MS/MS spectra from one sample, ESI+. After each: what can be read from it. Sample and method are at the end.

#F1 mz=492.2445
**top, >50%** 119.0861 [C9H11+] / 175.1484 [C13H19+]
**high, 20-50%** 133.1015 [C10H13+]
**mid, 5-20%** 69.0344 [C4H5O+] / 69.0708 [C5H9+] / 91.0548 [C7H7+] / 95.0862 [C7H11+] / 105.0705 [C8H9+] / 107.0862 [C8H11+] / 109.1020 [C8H13+] / 147.1170 [C11H15+] / 173.1330 [C13H17+] / 191.1434 [C13H19O+] / 209.1541 [C13H21O2+]
Result: Likely formula C22H34O11 ([M+NH4]+, ion C22H38NO11+). (p = 0.93). CE 27.5.

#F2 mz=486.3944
**top, >50%** 165.0912 [C10H13O2+] / 429.3725 [C29H49O2+ (C2H3NO lost)]
**high, 20-50%** 57.0709 [C4H9+] / 87.0447 [C4H7O2+]
**mid, 5-20%** 67.0550 [C5H7+] / 69.0707 [C5H9+] / 71.0863 [C5H11+] / 81.0710 [C6H9+] / 109.1017 [C8H13+] / 137.0962 [C9H13O+] / 149.0961 [C10H13O+] / 163.1124 [C11H15O+] / 177.0910 [C11H13O2+] / 191.1068 [C12H15O2+]
Result: Ion formula C31H52NO3+; adduct and structure open. Class: Prenol lipids. (p = 0.95). CE 27.5.

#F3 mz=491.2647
**top, >50%** 55.0552 [C4H7+] / 67.0551 [C5H7+] / 79.0549 [C6H7+] / 97.1018 [C7H13+] / 125.0964 [C8H13O+] / 491.2625 [precursor]
**high, 20-50%** 81.0706 [C6H9+] / 83.0863 [C6H11+] / 91.0549 [C7H7+] / 93.0705 [C7H9+] / 107.0497 [C7H7O+] / 107.0861 [C8H11+] / 219.1382 [C14H19O2+] / 227.1280 [C12H19O4+]
Result: Ion formula C27H39O8+; adduct and structure open. (p = 0.93). CE 27.5.

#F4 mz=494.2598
**top, >50%** 175.1484 [C13H19+] / 193.1588 [C13H21O+] / 211.1695 [C13H23O2+]
**high, 20-50%** 69.0707 [C5H9+] / 85.0290 [C4H5O2+] / 93.0705 [C7H9+] / 95.0861 [C7H11+] / 97.0654 [C6H9O+] / 107.0860 [C8H11+] / 109.1016 [C8H13+] / 119.0856 [C9H11+] / 133.1013 [C10H13+] / 135.1170 [C10H15+] / 177.1640 [C13H21+]
Result: Likely formula C22H36O11 ([M+NH4]+, ion C22H40NO11+). (p = 0.96). CE 27.5.

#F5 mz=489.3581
**top, >50%** 67.0551 [C5H7+] / 489.3580 [precursor]
**high, 20-50%** 79.0550 [C6H7+] / 81.0706 [C6H9+] / 91.0549 [C7H7+] / 93.0705 [C7H9+] / 95.0862 [C7H11+] / 105.0704 [C8H9+] / 109.1017 [C8H13+] / 119.0860 [C9H11+]
**mid, 5-20%** 107.0860 [C8H11+] / 131.0857 [C10H11+] / 133.1015 [C10H13+] / 145.1012 [C11H13+]
Result: Ion formula C30H49O5+; adduct and structure open. (p = 1.00). CE 27.5.

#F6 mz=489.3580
**top, >50%** 67.0551 [C5H7+] / 109.1017 [C8H13+] / 489.3580 [precursor]
**high, 20-50%** 55.0552 [C4H7+] / 79.0550 [C6H7+] / 81.0706 [C6H9+] / 91.0549 [C7H7+] / 93.0705 [C7H9+] / 95.0862 [C7H11+] / 105.0704 [C8H9+] / 107.0861 [C8H11+] / 119.0859 [C9H11+] / 121.1015 [C9H13+]
**mid, 5-20%** 145.1013 [C11H13+]
Result: Ion formula C30H49O5+; adduct and structure open. (p = 1.00). CE 27.5.

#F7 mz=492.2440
**top, >50%** 85.0292 [C4H5O2+] / 109.0654 [C7H9O+] / 133.1014 [C10H13+] / 173.1328 [C13H17+] / 175.1486 [C13H19+] / 191.1434 [C13H19O+] / 209.1539 [C13H21O2+]
**high, 20-50%** 81.0707 [C6H9+] / 95.0498 [C6H7O+] / 105.0705 [C8H9+] / 107.0859 [C8H11+] / 119.0859 [C9H11+] / 127.0394 [C6H7O3+] / 149.1331 [C11H17+]
Result: Likely formula C22H34O11 ([M+NH4]+, ion C22H38NO11+). (p = 0.97). CE 27.5.

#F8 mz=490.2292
**top, >50%** 207.1384 [C13H19O2+]
**high, 20-50%** 81.0706 [C6H9+] / 85.0292 [C4H5O2+] / 107.0861 [C8H11+] / 109.0656 [C7H9O+] / 121.1016 [C9H13+] / 123.0808 [C8H11O+] / 127.0393 [C6H7O3+] / 147.1170 [C11H15+] / 149.0965 [C10H13O+] / 151.0756 [C9H11O2+] / 165.1278 [C11H17O+]
**mid, 5-20%** 81.0343 [C5H5O+] / 179.1431 [C12H19O+]
Result: Likely formula C22H32O11 ([M+NH4]+, ion C22H36NO11+). (p = 0.94). CE 27.5.

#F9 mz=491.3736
**top, >50%** 67.0551 [C5H7+] / 81.0707 [C6H9+] / 109.1017 [C8H13+] / 491.3736 [precursor]
**high, 20-50%** 79.0550 [C6H7+] / 91.0549 [C7H7+] / 93.0705 [C7H9+] / 95.0861 [C7H11+]
**mid, 5-20%** 55.0552 [C4H7+] / 69.0707 [C5H9+] / 107.0861 [C8H11+] / 119.0860 [C9H11+] / 121.1015 [C9H13+] / 173.1177 [C9H17O3+]
Result: Ion formula C30H51O5+; adduct and structure open. (p = 0.98). CE 27.5.

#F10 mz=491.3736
**top, >50%** 67.0551 [C5H7+] / 81.0706 [C6H9+] / 109.1016 [C8H13+] / 491.3734 [precursor]
**high, 20-50%** 95.0861 [C7H11+]
**mid, 5-20%** 55.0552 [C4H7+] / 69.0708 [C5H9+] / 79.0550 [C6H7+] / 83.0862 [C6H11+] / 91.0549 [C7H7+] / 93.0705 [C7H9+] / 107.0859 [C8H11+] / 119.0860 [C9H11+] / 173.1177 [C9H17O3+]
Result: Ion formula C30H51O5+; adduct and structure open. (p = 0.98). CE 27.5.

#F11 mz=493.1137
**top, >50%** 271.0605 [C15H11O5+] / 493.1133 [precursor]
**mid, 5-20%** 256.0372 [C14H8O5+•] / 256.0734 [C15H12O4+•] / 272.0678 / 284.0684 [C16H12O5+•] / 286.0474 / 300.0631 [C16H12O6+•] / 301.0709 [C16H13O6+] / 311.0551 [C17H11O6+] / 449.1232 [C25H21O8+ (CO2 lost)] / 463.1032 [C25H19O9+ (CH2O lost)] / 475.1019
**low, <5%** 431.0772 [C24H15O8+ (C2H6O2 lost)]
Result: Ion formula C26H21O10+; adduct and structure open. (p = 0.90). CE 27.5.

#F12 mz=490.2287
**top, >50%** 85.0291 [C4H5O2+] / 207.1383 [C13H19O2+]
**high, 20-50%** 81.0343 [C5H5O+] / 81.0706 [C6H9+] / 107.0860 [C8H11+] / 109.0653 [C7H9O+] / 121.1019 [C9H13+] / 123.0809 [C8H11O+] / 127.0392 [C6H7O3+] / 147.1170 [C11H15+] / 149.0966 [C10H13O+] / 151.0756 [C9H11O2+] / 165.1278 [C11H17O+] / 179.1438 [C12H19O+]
Result: Likely formula C22H32O11 ([M+NH4]+, ion C22H36NO11+). (p = 0.97). CE 27.5.

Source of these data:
Species named by the depositors: Juncus setchuensis
Acquired on: Q Exactive
Data set: Reference metabolome of Juncus setchuensis, several tissues, redundant spectra removed
